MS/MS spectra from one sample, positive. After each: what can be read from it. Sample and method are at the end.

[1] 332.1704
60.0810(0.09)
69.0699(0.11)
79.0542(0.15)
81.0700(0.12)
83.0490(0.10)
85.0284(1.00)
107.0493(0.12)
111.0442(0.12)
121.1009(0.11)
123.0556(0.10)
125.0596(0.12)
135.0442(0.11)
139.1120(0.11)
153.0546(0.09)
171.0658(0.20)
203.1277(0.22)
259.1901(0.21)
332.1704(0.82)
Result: Ion formula C15H26NO7+; adduct and structure open. Confidence 0.93. It comes off at 76 s.
Assigned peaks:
  60.0810 C3H10N+
  69.0699 C5H9+
  79.0542 C6H7+
  81.0700 C6H9+
  83.0490 C5H7O+
  85.0284 C4H5O2+
  107.0493 C7H7O+
  111.0442 C6H7O2+
  121.1009 C9H13+
  125.0596 C7H9O2+
  135.0442 C8H7O2+
  139.1120 C9H15O+
  153.0546 C8H9O3+
  171.0658 C8H11O4+
  203.1277 C10H19O4+
  332.1704 C15H26NO7+ (precursor)

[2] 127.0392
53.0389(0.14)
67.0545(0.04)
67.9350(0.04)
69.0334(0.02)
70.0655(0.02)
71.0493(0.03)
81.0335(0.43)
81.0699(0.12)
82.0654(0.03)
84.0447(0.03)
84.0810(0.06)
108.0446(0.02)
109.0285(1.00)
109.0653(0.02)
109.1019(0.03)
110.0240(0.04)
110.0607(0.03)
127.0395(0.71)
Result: Ion formula C6H7O3+; adduct and structure open. Confidence 1.00. It comes off at 127 s.
Assigned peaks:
  53.0389 C4H5+ loss of C2H2O3
  81.0335 C5H5O+ loss of CH2O2
  109.0285 C6H5O2+ loss of H2O
  127.0395 C6H7O3+ (precursor)

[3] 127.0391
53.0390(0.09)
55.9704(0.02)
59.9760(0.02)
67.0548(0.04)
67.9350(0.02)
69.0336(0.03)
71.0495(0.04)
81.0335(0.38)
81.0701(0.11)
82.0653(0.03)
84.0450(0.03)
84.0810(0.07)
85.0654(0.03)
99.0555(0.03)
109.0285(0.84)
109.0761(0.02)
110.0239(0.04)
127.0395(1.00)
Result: Ion formula C6H7O3+; adduct and structure open. Confidence 1.00. It comes off at 167 s.
Assigned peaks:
  53.0390 C4H5+ loss of C2H2O3
  71.0495 C4H7O+ loss of C2O2
  81.0335 C5H5O+ loss of CH2O2
  109.0285 C6H5O2+ loss of H2O
  127.0395 C6H7O3+ (precursor)

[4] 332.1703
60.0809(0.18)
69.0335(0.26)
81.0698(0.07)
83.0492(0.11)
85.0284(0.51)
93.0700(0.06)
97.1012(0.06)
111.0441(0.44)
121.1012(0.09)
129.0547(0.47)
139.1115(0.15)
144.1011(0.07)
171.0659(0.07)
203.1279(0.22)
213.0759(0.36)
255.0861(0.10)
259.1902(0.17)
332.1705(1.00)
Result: Ion formula C15H26NO7+; adduct and structure open. Confidence 0.99. It comes off at 172 s.
Assigned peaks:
  60.0809 C3H10N+
  69.0335 C4H5O+
  81.0698 C6H9+
  83.0492 C5H7O+
  85.0284 C4H5O2+
  93.0700 C7H9+
  97.1012 C7H13+
  111.0441 C6H7O2+
  121.1012 C9H13+
  129.0547 C6H9O3+
  139.1115 C9H15O+
  144.1011 C7H14NO2+
  171.0659 C8H11O4+
  203.1279 C10H19O4+
  213.0759 C10H13O5+
  255.0861 C12H15O6+ loss of C3H11NO
  332.1705 C15H26NO7+ (precursor)

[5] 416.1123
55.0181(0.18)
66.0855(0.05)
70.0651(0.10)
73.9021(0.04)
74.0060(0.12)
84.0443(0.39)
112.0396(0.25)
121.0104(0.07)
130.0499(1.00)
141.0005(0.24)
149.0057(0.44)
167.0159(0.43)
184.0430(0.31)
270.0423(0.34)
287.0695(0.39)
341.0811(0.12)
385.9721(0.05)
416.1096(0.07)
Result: Ion C16H22N3O8S+, likely [M+H]+ of C16H21N3O8S; structure open. Confidence 0.95. It comes off at 177 s.
Chance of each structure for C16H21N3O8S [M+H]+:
  Glut-bsq conjugate, NC(CCC(=O)NC(CSc1cc(O)ccc1O)C(=O)NCC(=O)O)C(=O)O, p=0.37
  NC(CCC(=O)NC(CSc1ccc(O)c(O)c1)C(=O)NCC(=O)O)C(=O)O (in silico), p=0.04
  not listed, p=0.59
Assigned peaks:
  55.0181 C3H3O+
  70.0651 C4H8N+
  74.0060 C2H4NS+
  84.0443 C4H6NO+
  112.0396 C5H6NO2+
  121.0104 C7H5S+
  130.0499 C5H8NO3+
  141.0005 C6H5O2S+
  149.0057 C8H5OS+
  167.0159 C8H7O2S+
  184.0430 C8H10NO2S+
  270.0423 C11H12NO5S+
  287.0695 C11H15N2O5S+
  341.0811 C14H17N2O6S+ loss of C2H5NO2
  416.1096 C16H22N3O8S+ (precursor)

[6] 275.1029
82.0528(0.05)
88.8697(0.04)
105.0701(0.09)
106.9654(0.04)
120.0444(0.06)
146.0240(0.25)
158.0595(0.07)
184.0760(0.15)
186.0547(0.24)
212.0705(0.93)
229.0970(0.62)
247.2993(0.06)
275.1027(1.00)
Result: Level 4: C14H14N2O4 | [M+H]+. It comes off at 210 s.
Assigned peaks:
  105.0701 C8H9+
  120.0444 C7H6NO+
  158.0595 C10H8NO+
  184.0760 C12H10NO+ loss of C2H5NO3
  186.0547 C11H8NO2+ loss of C3H7NO2
  212.0705 C13H10NO2+ loss of CH5NO2
  229.0970 C13H13N2O2+ loss of CH2O2
  275.1027 C14H15N2O4+ (precursor)

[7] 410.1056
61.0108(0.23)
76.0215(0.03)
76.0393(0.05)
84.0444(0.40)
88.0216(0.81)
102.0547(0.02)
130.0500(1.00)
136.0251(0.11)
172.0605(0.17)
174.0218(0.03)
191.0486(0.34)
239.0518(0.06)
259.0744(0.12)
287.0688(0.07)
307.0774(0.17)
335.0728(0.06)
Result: Ion C14H24N3O7S2+, likely [M+H]+ of C14H23N3O7S2; structure open. Confidence 0.99. It comes off at 214 s.
Chance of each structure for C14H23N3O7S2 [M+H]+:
  CSCSCC(NC(=O)CCC(NC(C)=O)C(=O)O)C(=O)NCC(=O)O (in silico), p=0.21
  CSCSCC(NC(=O)C(CCC(=O)O)NC(C)=O)C(=O)NCC(=O)O, p=0.08
  not listed, p=0.71
Assigned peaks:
  61.0108 C2H5S+
  76.0393 C2H6NO2+
  84.0444 C4H6NO+
  88.0216 C3H6NS+
  130.0500 C5H8NO3+
  136.0251 C4H10NS2+
  172.0605 C7H10NO4+
  239.0518 C7H15N2O3S2+
  259.0744 C10H15N2O4S+
  287.0688 C11H15N2O5S+
  307.0774 C11H19N2O4S2+
  335.0728 C12H19N2O5S2+ loss of C2H5NO2

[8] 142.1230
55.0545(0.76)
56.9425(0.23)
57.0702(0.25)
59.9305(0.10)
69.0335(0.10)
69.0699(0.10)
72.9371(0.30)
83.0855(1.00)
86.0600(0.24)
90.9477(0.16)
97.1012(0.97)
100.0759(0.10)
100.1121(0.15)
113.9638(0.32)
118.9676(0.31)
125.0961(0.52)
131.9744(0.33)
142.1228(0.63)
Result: Ion formula C8H16NO+; adduct and structure open. Confidence 0.99. It comes off at 215 s.
Assigned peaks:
  55.0545 C4H7+ loss of C4H9NO
  57.0702 C4H9+ loss of C4H7NO
  69.0335 C4H5O+ loss of C4H11N
  69.0699 C5H9+ loss of C3H7NO
  83.0855 C6H11+ loss of C2H5NO
  86.0600 C4H8NO+ loss of C4H8
  97.1012 C7H13+ loss of CH3NO
  100.0759 C5H10NO+ loss of C3H6
  100.1121 C6H14N+ loss of C2H2O
  125.0961 C8H13O+ loss of NH3
  142.1228 C8H16NO+ (precursor)

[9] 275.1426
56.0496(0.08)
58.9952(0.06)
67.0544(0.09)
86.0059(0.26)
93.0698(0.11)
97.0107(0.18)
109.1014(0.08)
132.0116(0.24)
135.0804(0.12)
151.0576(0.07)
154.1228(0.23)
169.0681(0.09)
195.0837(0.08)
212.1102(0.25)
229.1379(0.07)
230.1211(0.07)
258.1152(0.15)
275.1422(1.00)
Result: Ion C12H23N2O3S+, likely [M+H]+ of C12H22N2O3S; structure open. Class: Carboxylic acids and derivatives. Confidence 0.80. It comes off at 217 s.
Chance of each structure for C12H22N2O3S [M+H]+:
  NC(=O)CCCCCCCC1NC(C(=O)O)CS1 (in silico), p=0.13
  not listed, p=0.87
Assigned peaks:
  56.0496 C3H6N+
  58.9952 C2H3S+
  67.0544 C5H7+
  86.0059 C3H4NS+
  93.0698 C7H9+
  97.0107 C5H5S+
  109.1014 C8H13+
  132.0116 C4H6NO2S+
  135.0804 C9H11O+
  151.0576 C9H11S+
  154.1228 C9H16NO+
  169.0681 C9H13OS+
  195.0837 C11H15OS+ loss of CH8N2O2
  212.1102 C11H18NOS+ loss of CH5NO2
  230.1211 C11H20NO2S+ loss of CH3NO
  258.1152 C12H20NO3S+ loss of NH3
  275.1422 C12H23N2O3S+ (precursor)

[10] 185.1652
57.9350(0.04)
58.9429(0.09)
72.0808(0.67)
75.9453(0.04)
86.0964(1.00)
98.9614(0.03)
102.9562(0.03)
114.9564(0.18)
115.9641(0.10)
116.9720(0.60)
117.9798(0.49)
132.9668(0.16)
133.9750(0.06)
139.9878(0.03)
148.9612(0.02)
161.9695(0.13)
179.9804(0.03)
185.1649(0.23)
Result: Ion formula C10H21N2O+; adduct and structure open. Confidence 0.92. It comes off at 217 s.
Assigned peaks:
  72.0808 C4H10N+
  86.0964 C5H12N+ loss of C5H9NO
  185.1649 C10H21N2O+ (precursor)

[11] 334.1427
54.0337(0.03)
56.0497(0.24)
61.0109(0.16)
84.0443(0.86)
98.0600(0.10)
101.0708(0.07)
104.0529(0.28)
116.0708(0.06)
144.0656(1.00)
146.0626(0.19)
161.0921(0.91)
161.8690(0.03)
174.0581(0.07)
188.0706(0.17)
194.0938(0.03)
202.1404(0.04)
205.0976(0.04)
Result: Ion C13H24N3O5S+, likely [M+H]+ of C13H23N3O5S; structure open. Confidence 1.00. It comes off at 218 s.
Chance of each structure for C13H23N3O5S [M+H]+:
  COC(=O)C(CCC(N)=O)NC(=O)C(CCSC)NC(C)=O (in silico), p=0.22
  not listed, p=0.78
Assigned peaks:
  56.0497 C3H6N+
  61.0109 C2H5S+
  84.0443 C4H6NO+
  98.0600 C5H8NO+
  101.0708 C4H9N2O+
  104.0529 C4H10NS+
  116.0708 C5H10NO2+
  144.0656 C6H10NO3+
  146.0626 C6H12NOS+
  161.0921 C6H13N2O3+
  174.0581 C7H12NO2S+
  188.0706 C11H10NO2+
  205.0976 C11H13N2O2+

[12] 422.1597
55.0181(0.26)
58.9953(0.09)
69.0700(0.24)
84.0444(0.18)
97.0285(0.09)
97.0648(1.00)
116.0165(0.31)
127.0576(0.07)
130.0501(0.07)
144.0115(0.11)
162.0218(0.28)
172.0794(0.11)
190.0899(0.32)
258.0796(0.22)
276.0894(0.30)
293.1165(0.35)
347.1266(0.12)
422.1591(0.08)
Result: Ion C16H28N3O8S+, likely [M+H]+ of C16H27N3O8S; structure open. Confidence 0.93. It comes off at 219 s.
Chance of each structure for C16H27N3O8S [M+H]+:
  CCCC(CC(=O)O)SCC(NC(=O)CCC(N)C(=O)O)C(=O)NCC(=O)O (in silico), p=0.11
  CCC(O)C(CC=O)SCC(NC(=O)CCC(N)C(=O)O)C(=O)NCC(=O)O (in silico), p=0.03
  not listed, p=0.86
Assigned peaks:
  55.0181 C3H3O+
  58.9953 C2H3S+
  69.0700 C5H9+
  84.0444 C4H6NO+
  97.0285 C5H5O2+
  97.0648 C6H9O+
  116.0165 C4H6NOS+
  127.0576 C7H11S+
  130.0501 C5H8NO3+
  144.0115 C5H6NO2S+
  162.0218 C5H8NO3S+
  172.0794 C8H14NOS+
  190.0899 C8H16NO2S+
  258.0796 C11H16NO4S+
  276.0894 C11H18NO5S+
  293.1165 C11H21N2O5S+
  347.1266 C14H23N2O6S+ loss of C2H5NO2
  422.1591 C16H28N3O8S+ (precursor)

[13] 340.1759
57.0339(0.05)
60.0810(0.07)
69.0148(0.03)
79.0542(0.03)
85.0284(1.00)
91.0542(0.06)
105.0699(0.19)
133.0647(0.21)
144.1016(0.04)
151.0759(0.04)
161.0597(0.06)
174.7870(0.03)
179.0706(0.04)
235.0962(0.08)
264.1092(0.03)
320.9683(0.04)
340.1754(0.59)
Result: Ion formula C17H26NO6+; adduct and structure open. Confidence 1.00. It comes off at 221 s.
Assigned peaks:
  57.0339 C3H5O+
  60.0810 C3H10N+
  85.0284 C4H5O2+
  91.0542 C7H7+
  105.0699 C8H9+
  133.0647 C9H9O+
  161.0597 C10H9O2+
  235.0962 C13H15O4+
  340.1754 C17H26NO6+ (precursor)

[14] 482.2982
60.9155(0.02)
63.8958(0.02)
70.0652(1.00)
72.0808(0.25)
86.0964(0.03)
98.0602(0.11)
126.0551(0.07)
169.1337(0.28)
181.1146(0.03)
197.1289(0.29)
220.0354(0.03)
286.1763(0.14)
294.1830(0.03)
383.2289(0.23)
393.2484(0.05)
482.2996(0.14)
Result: Ion C23H40N5O6+, likely [M+H]+ of C23H39N5O6; structure open. Confidence 0.98. It comes off at 225 s.
Chance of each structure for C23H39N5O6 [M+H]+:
  CC(NC(=O)C(NC(=O)C1CCCN1C(=O)C1CCCN1C(=O)C(N)C(C)C)C(C)C)C(=O)O (in silico), p=0.23
  not listed, p=0.77
Assigned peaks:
  70.0652 C4H8N+
  72.0808 C4H10N+
  98.0602 C5H8NO+
  126.0551 C6H8NO2+
  169.1337 C9H17N2O+
  197.1289 C10H17N2O2+
  286.1763 C13H24N3O4+
  383.2289 C18H31N4O5+ loss of C5H9NO
  393.2484 C20H33N4O4+ loss of C3H7NO2
  482.2996 C23H40N5O6+ (precursor)

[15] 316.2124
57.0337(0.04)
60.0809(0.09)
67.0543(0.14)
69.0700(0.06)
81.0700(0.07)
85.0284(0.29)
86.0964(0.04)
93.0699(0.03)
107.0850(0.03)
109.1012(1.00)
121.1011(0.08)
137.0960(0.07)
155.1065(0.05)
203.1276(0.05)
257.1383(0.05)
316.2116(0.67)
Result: Ion formula C16H30NO5+; adduct and structure open. Class: Fatty Acyls. Confidence 1.00. It comes off at 235 s.
Assigned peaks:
  60.0809 C3H10N+
  67.0543 C5H7+
  69.0700 C5H9+
  81.0700 C6H9+
  85.0284 C4H5O2+
  86.0964 C5H12N+
  109.1012 C8H13+
  121.1011 C9H13+
  137.0960 C9H13O+
  155.1065 C9H15O2+
  203.1276 C10H19O4+
  257.1383 C13H21O5+ loss of C3H9N
  316.2116 C16H30NO5+ (precursor)

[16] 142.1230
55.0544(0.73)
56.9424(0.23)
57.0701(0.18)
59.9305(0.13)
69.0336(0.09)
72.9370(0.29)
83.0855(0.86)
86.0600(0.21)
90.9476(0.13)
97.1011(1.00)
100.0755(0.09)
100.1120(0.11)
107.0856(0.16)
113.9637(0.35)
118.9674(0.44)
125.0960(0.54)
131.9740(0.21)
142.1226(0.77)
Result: Ion formula C8H16NO+; adduct and structure open. May be an in-source fragment. Confidence 0.99. It comes off at 237 s.
Assigned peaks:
  55.0544 C4H7+ loss of C4H9NO
  57.0701 C4H9+ loss of C4H7NO
  69.0336 C4H5O+ loss of C4H11N
  83.0855 C6H11+ loss of C2H5NO
  86.0600 C4H8NO+ loss of C4H8
  97.1011 C7H13+ loss of CH3NO
  100.0755 C5H10NO+ loss of C3H6
  100.1120 C6H14N+ loss of C2H2O
  107.0856 C8H11+ loss of H2O + NH3
  125.0960 C8H13O+ loss of NH3
  142.1226 C8H16NO+ (precursor)

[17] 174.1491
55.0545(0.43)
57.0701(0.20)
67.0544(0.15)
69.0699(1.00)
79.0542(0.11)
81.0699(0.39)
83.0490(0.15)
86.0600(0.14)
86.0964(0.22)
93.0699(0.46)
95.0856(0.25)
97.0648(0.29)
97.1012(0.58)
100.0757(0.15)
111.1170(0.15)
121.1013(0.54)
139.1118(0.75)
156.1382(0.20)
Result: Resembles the [M+H]+ spectrum of Allyl hexanoate (C=CCOC(=O)CCCCC, m/z 157.1223); the precursor differs by +H3N. Ion formula C9H20NO2+. Probably ammonia added, most simply the ammonium adduct of the same compound; the site is not known. The scaffold is a hypothesis. It comes off at 244 s.
Assigned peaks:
  55.0545 C4H7+
  57.0701 C4H9+
  67.0544 C5H7+
  69.0699 C5H9+
  79.0542 C6H7+ loss of C3H13NO2
  81.0699 C6H9+ loss of C3H11NO2
  83.0490 C5H7O+ loss of C4H13NO
  86.0600 C4H8NO+ loss of C5H12O
  86.0964 C5H12N+ loss of C4H8O2
  93.0699 C7H9+ loss of C2H11NO2
  95.0856 C7H11+ loss of C2H9NO2
  97.0648 C6H9O+ loss of C3H11NO
  97.1012 C7H13+ loss of C2H7NO2
  100.0757 C5H10NO+ loss of C4H10O
  111.1170 C8H15+ loss of CH5NO2
  121.1013 C9H13+ loss of 2 H2O + NH3
  139.1118 C9H15O+ loss of H2O + NH3
  156.1382 C9H18NO+ loss of H2O

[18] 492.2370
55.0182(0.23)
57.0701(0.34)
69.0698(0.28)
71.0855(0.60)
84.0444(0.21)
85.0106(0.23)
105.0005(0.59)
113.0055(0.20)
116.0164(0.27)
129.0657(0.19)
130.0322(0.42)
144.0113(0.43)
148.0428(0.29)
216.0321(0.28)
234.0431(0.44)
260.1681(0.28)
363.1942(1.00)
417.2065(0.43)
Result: Ion C21H38N3O8S+, likely [M+H]+ of C21H37N3O8S; structure open. Confidence 0.98. It comes off at 332 s.
Chance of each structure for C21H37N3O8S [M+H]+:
  CCCCC(CC)COC(=O)CCSCC(NC(=O)CCC(N)C(=O)O)C(=O)NCC(=O)O (in silico), p=0.13
  CCCCCCCCOC(=O)CCSCC(NC(=O)CCC(N)C(=O)O)C(=O)NCC(=O)O (in silico), p=0.04
  not listed, p=0.83
Assigned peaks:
  55.0182 C3H3O+
  57.0701 C4H9+
  69.0698 C5H9+
  71.0855 C5H11+
  84.0444 C4H6NO+
  85.0106 C4H5S+
  105.0005 C3H5O2S+
  113.0055 C5H5OS+
  116.0164 C4H6NOS+
  129.0657 C5H9N2O2+
  130.0322 C5H8NOS+
  144.0113 C5H6NO2S+
  148.0428 C5H10NO2S+
  216.0321 C8H10NO4S+
  234.0431 C8H12NO5S+
  260.1681 C13H26NO2S+
  363.1942 C16H31N2O5S+
  417.2065 C19H33N2O6S+ loss of C2H5NO2

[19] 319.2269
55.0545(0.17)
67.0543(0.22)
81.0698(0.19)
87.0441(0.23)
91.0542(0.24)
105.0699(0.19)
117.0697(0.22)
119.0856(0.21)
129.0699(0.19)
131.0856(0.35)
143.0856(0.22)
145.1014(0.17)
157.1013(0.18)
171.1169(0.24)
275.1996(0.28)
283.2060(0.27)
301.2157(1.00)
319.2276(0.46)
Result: Ion formula C20H31O3+; adduct and structure open. Confidence 1.00. It comes off at 338 s.
Assigned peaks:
  55.0545 C4H7+
  67.0543 C5H7+
  81.0698 C6H9+
  87.0441 C4H7O2+
  91.0542 C7H7+
  105.0699 C8H9+
  117.0697 C9H9+
  119.0856 C9H11+
  129.0699 C10H9+
  131.0856 C10H11+
  143.0856 C11H11+
  145.1014 C11H13+
  157.1013 C12H13+
  171.1169 C13H15+
  275.1996 C18H27O2+ loss of C2H4O
  283.2060 C20H27O+ loss of 2 H2O
  301.2157 C20H29O2+ loss of H2O
  319.2276 C20H31O3+ (precursor)

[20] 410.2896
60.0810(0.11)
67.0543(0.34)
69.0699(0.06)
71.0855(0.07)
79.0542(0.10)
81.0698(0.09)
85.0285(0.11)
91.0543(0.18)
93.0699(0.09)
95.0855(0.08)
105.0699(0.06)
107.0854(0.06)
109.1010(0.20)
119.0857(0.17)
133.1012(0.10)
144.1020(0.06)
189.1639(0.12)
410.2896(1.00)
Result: Ion formula C23H40NO5+; adduct and structure open. Confidence 0.98. It comes off at 359 s.
Assigned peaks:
  60.0810 C3H10N+
  67.0543 C5H7+
  69.0699 C5H9+
  71.0855 C5H11+
  79.0542 C6H7+
  81.0698 C6H9+
  85.0285 C4H5O2+
  91.0543 C7H7+
  93.0699 C7H9+
  95.0855 C7H11+
  105.0699 C8H9+
  107.0854 C8H11+
  109.1010 C8H13+
  119.0857 C9H11+
  133.1012 C10H13+
  144.1020 C7H14NO2+
  189.1639 C14H21+
  410.2896 C23H40NO5+ (precursor)

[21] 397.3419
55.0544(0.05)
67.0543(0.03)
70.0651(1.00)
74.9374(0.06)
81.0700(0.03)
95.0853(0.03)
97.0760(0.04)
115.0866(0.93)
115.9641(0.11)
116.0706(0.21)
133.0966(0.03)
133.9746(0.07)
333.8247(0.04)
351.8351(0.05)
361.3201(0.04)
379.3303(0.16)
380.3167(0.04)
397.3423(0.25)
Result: Ion C23H45N2O3+, likely [M+H]+ of C23H44N2O3; structure open. Confidence 0.96. It comes off at 404 s.
Assigned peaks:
  55.0544 C4H7+
  70.0651 C4H8N+
  115.0866 C5H11N2O+
  116.0706 C5H10NO2+
  361.3201 C23H41N2O+ loss of 2 H2O
  379.3303 C23H43N2O2+ loss of H2O
  397.3423 C23H45N2O3+ (precursor)

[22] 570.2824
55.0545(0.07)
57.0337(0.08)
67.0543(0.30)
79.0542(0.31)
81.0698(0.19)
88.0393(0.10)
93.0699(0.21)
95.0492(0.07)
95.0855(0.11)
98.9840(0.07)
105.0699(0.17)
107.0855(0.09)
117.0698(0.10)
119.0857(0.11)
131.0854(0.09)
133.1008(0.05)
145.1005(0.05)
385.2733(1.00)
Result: Tentative: LPS 22:6 (C28H44NO9P, [M+H]+). The chain is known only by its carbons and double bonds. It comes off at 486 s.
Assigned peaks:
  93.0699 C7H9+
  95.0855 C7H11+
  98.9840 H4O4P+
  105.0699 C8H9+
  107.0855 C8H11+
  117.0698 C9H9+
  119.0857 C9H11+
  131.0854 C10H11+
  133.1008 C10H13+
  145.1005 C11H13+
  385.2733 C25H37O3+

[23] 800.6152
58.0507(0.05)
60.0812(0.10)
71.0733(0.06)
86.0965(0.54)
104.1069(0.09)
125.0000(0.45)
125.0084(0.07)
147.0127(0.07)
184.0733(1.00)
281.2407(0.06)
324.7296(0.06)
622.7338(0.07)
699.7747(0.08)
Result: Ion formula C45H87NO8P+; adduct and structure open. Confidence 1.00. It comes off at 558 s.
Assigned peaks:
  60.0812 C3H10N+
  86.0965 C5H12N+
  104.1069 C5H14NO+
  125.0000 C2H6O4P+
  184.0733 C5H15NO4P+

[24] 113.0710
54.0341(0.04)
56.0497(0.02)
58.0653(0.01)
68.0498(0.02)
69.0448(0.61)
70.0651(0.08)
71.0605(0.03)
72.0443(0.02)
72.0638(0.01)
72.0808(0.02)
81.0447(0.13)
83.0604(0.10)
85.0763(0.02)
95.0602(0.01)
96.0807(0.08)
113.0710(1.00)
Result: Ion formula C5H9N2O+; adduct and structure open. Confidence 1.00. It comes off at 590 s.
Assigned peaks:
  54.0341 C3H4N+ loss of C2H5NO
  69.0448 C3H5N2+ loss of C2H4O
  70.0651 C4H8N+ loss of HNCO
  71.0605 C3H7N2+ loss of C2H2O
  81.0447 C4H5N2+ loss of CH4O
  83.0604 C4H7N2+ loss of CH2O
  113.0710 C5H9N2O+ (precursor)

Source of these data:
Species: Mus musculus
Instrument: Q Exactive
Preparation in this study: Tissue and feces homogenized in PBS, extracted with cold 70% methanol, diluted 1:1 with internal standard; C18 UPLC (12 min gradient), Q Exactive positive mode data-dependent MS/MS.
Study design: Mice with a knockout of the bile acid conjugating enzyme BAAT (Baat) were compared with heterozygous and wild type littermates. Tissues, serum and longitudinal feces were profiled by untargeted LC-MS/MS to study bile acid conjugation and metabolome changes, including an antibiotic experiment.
Material: liver
Extract: 70% methanol
Project: BAAT knockout mouse metabolome
